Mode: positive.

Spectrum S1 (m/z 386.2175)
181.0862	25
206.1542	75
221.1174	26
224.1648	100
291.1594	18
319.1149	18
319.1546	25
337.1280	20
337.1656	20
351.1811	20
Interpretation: Peaks explained: 337.1656 C18H25O6+, 319.1546 C18H23O5+, 224.1648 C13H22NO2+, 221.1174 C13H17O3+, 206.1542 C13H20NO+, 181.0862 C10H13O3+. The ion is C19H32NO7+. Confidence 0.91. Observed at 486 s.

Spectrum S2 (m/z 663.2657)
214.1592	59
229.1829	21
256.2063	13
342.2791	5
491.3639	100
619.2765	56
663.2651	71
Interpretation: Unknown. Observed at 482 s.

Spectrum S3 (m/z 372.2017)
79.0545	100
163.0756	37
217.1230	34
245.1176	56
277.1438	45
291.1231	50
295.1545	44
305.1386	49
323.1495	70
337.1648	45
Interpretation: Likely formula C18H26O7 ([M+NH4]+, ion C18H30NO7+). Confidence 0.99. Observed at 484 s.

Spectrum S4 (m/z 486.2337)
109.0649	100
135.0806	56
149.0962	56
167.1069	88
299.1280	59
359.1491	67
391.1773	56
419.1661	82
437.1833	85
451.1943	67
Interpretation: Main product ions: 359.1491 C20H23O6+, 167.1069 C10H15O2+, 109.0649 C7H9O+. Likely formula C23H32O10 ([M+NH4]+, ion C23H36NO10+). Confidence 0.95. Observed at 483 s.

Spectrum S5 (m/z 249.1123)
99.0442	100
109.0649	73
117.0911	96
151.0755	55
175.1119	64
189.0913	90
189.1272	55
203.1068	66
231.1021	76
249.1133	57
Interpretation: The ion is C14H17O4+. Confidence 1.00. Observed at 488 s.

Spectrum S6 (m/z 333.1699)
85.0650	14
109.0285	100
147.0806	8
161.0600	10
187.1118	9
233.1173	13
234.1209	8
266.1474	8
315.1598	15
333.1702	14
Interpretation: Fragment formulas: 315.1598 C19H23O4+, 109.0285 C6H5O2+, 85.0650 C5H9O+. The ion is C19H25O5+. Confidence 1.00. Observed at 482 s.

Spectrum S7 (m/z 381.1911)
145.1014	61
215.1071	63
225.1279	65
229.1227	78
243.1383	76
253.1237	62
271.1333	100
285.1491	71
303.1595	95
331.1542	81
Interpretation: Assigned ions: 331.1542 C19H23O5+, 303.1595 C18H23O4+, 271.1333 C17H19O3+, 229.1227 C15H17O2+. Likely formula C20H28O7 ([M+H]+, ion C20H29O7+). Confidence 0.95. Observed at 488 s.

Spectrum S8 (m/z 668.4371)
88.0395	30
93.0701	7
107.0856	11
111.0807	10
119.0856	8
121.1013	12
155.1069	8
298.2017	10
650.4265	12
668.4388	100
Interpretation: The ion is C36H62NO10+. Confidence 0.99. Observed at 488 s.

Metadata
Mass spectrometer: Q Exactive
Study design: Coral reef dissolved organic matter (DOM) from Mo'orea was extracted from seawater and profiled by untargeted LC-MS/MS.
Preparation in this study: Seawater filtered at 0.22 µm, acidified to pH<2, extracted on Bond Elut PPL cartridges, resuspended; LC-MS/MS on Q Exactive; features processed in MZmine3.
This injection: run type: standard; method: Q Exactive LC-MS/MS, PPL extract
Study: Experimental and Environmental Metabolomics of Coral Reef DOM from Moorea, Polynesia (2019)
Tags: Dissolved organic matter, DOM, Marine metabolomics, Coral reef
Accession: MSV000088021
